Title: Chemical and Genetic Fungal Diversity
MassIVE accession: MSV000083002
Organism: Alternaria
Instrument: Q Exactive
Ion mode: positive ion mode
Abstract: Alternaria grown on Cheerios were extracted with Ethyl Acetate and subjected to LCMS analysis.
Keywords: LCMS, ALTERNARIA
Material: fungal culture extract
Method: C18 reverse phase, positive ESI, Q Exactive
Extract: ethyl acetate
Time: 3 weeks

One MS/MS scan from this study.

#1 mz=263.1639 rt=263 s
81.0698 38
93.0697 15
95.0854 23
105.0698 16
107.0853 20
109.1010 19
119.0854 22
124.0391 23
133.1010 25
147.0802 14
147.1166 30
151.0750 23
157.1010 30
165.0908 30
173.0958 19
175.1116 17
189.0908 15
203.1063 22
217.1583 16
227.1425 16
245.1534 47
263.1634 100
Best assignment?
Composition C16H23O3+; not identified further.
